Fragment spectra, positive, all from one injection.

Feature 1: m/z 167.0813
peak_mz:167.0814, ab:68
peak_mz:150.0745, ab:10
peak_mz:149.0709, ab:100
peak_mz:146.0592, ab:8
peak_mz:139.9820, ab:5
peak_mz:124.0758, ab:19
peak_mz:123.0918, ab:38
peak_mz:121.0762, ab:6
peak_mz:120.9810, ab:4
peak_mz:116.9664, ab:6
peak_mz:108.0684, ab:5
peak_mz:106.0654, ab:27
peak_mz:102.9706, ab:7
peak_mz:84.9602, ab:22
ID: Ion C8H11N2O2+, likely [M+H]+ of C8H10N2O2; structure open. Retention time: 2.1 min.
Fragment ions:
167.0814 precursor
149.0709 C8H9N2O+ (H2O lost)
124.0758 C7H10NO+ (HNCO lost)
123.0918 C7H11N2+ (CO2 lost)
121.0762 C7H9N2+ (CH2O2 lost)
106.0654 C7H8N+ (CH3NO2 lost)

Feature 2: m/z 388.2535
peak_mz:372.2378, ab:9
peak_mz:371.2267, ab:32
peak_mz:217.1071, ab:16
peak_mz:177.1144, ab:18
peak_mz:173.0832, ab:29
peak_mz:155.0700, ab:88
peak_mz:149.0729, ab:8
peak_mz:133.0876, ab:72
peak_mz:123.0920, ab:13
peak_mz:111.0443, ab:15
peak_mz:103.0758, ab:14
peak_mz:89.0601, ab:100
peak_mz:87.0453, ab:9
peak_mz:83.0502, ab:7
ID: Composition C16H38NO9+; not identified further. Retention time: 2.2 min.
Fragment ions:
371.2267 C16H35O9+ (NH3 lost)
177.1144 C11H15NO+•
173.0832 C11H11NO+•
111.0443 C6H7O2+
103.0758 C5H11O2+
89.0601 C4H9O2+
83.0502 C5H7O+

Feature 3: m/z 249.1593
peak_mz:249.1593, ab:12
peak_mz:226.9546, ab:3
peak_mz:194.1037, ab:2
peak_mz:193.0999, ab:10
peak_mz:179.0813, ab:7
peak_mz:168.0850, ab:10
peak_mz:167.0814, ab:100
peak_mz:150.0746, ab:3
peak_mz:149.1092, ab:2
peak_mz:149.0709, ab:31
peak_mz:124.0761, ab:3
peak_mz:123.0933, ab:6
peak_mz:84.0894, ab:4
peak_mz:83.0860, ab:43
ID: Ion C14H21N2O2+, likely [M+H]+ of C14H20N2O2; structure open. Class: Benzene and substituted derivatives. Retention time: 2.2 min.
Fragment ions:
249.1593 precursor
179.0813 C9H11N2O2+ (C5H10 lost)
167.0814 C8H11N2O2+ (C6H10 lost)
149.0709 C8H9N2O+
83.0860 C6H11+

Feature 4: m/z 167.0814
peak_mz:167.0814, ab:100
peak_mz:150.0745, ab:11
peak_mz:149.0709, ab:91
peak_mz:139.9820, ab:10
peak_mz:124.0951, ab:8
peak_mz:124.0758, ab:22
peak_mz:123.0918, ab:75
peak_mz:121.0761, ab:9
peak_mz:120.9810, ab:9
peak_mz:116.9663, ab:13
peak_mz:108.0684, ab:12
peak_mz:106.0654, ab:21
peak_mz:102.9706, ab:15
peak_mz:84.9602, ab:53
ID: Ion C8H11N2O2+, likely [M+H]+ of C8H10N2O2; structure open. Retention time: 2.2 min.
Fragment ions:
167.0814 precursor
149.0709 C8H9N2O+ (H2O lost)
124.0758 C7H10NO+ (HNCO lost)
123.0918 C7H11N2+ (CO2 lost)
121.0761 C7H9N2+ (CH2O2 lost)
108.0684 C6H8N2+•
106.0654 C7H8N+ (CH3NO2 lost)

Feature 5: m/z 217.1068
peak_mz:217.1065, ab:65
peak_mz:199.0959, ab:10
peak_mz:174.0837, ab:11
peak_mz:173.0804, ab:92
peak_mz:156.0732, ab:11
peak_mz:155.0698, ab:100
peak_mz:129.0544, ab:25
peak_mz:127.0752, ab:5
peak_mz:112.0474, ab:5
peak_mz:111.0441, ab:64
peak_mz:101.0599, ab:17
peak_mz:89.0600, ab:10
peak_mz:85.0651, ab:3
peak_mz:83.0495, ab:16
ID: Composition C10H17O5+; not identified further. Retention time: 2.3 min.
Fragment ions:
217.1065 precursor
199.0959 C10H15O4+ (H2O lost)
173.0804 C8H13O4+ (C2H4O lost)
129.0544 C6H9O3+ (C4H8O2 lost)
127.0752 C7H11O2+ (C3H6O3 lost)
111.0441 C6H7O2+
101.0599 C5H9O2+
89.0600 C4H9O2+
83.0495 C5H7O+

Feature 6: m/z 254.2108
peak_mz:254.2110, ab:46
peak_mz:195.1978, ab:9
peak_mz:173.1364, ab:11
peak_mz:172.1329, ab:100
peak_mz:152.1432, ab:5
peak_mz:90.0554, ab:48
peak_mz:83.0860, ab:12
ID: Best ion formula, uncertain: C15H28NO2+. Retention time: 2.4 min.
Fragment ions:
254.2110 precursor
172.1329 C9H18NO2+ (C6H10 lost)
152.1432 C10H18N+
90.0554 C3H8NO2+
83.0860 C6H11+

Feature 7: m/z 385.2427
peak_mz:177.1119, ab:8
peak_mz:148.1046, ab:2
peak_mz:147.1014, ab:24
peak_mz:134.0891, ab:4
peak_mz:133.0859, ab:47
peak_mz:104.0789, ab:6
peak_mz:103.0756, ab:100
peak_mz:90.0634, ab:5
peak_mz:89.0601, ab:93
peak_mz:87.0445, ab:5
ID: Composition C17H37O9+; not identified further. Retention time: 2.4 min.
Fragment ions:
177.1119 C8H17O4+
147.1014 C7H15O3+
103.0756 C5H11O2+
89.0601 C4H9O2+
87.0445 C4H7O2+

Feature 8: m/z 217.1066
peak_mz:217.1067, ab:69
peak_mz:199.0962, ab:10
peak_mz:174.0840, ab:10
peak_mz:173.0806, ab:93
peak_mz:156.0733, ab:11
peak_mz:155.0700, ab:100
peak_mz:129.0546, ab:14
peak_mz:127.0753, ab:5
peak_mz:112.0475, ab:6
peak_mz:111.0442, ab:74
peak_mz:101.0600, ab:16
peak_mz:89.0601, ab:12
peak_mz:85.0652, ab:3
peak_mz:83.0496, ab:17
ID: Composition C10H17O5+; not identified further. Retention time: 2.4 min.
Fragment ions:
217.1067 precursor
199.0962 C10H15O4+ (H2O lost)
173.0806 C8H13O4+ (C2H4O lost)
129.0546 C6H9O3+ (C4H8O2 lost)
127.0753 C7H11O2+ (C3H6O3 lost)
111.0442 C6H7O2+
101.0600 C5H9O2+
89.0601 C4H9O2+
83.0496 C5H7O+

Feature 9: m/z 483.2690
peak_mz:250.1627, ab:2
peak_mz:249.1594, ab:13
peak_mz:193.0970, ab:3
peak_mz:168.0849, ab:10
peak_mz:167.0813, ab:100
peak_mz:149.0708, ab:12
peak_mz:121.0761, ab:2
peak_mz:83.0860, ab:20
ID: No confident match or formula. Retention time: 2.4 min.

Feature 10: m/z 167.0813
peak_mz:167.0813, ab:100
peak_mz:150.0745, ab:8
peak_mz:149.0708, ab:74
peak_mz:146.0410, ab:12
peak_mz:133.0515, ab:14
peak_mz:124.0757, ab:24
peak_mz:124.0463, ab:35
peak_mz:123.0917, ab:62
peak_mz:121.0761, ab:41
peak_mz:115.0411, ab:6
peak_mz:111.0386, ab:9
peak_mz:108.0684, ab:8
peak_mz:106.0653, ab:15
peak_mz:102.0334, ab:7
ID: Ion C8H11N2O2+, likely [M+H]+ of C8H10N2O2; structure open. Retention time: 2.4 min.
Fragment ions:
167.0813 precursor
149.0708 C8H9N2O+ (H2O lost)
124.0757 C7H10NO+ (HNCO lost)
123.0917 C7H11N2+ (CO2 lost)
121.0761 C7H9N2+ (CH2O2 lost)
108.0684 C6H8N2+•
106.0653 C7H8N+ (CH3NO2 lost)
102.0334 C7H4N+ (CH7NO2 lost)

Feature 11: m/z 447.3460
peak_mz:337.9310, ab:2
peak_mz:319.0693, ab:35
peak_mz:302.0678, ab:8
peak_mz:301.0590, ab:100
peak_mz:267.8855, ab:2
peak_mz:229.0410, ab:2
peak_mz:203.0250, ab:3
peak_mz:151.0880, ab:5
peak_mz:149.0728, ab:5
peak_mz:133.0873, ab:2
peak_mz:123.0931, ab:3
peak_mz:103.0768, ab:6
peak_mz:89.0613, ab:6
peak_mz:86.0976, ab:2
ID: Unassigned. Retention time: 2.5 min.

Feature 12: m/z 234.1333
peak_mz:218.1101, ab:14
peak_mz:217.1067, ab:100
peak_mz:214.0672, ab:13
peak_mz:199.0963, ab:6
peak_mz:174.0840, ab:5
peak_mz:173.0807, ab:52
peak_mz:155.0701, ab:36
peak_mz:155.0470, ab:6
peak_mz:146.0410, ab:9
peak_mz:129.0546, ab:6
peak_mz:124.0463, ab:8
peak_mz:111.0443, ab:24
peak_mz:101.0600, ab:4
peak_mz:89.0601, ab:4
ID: Composition C10H20NO5+; not identified further. Retention time: 2.5 min.
Fragment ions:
217.1067 C10H17O5+ (NH3 lost)
199.0963 C10H15O4+ (H2O + NH3 lost)
173.0807 C8H13O4+ (C2H7NO lost)
129.0546 C6H9O3+
111.0443 C6H7O2+
101.0600 C5H9O2+
89.0601 C4H9O2+

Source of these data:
Organism or sample type: Homo sapiens
Acquired on: Q Exactive
Preparation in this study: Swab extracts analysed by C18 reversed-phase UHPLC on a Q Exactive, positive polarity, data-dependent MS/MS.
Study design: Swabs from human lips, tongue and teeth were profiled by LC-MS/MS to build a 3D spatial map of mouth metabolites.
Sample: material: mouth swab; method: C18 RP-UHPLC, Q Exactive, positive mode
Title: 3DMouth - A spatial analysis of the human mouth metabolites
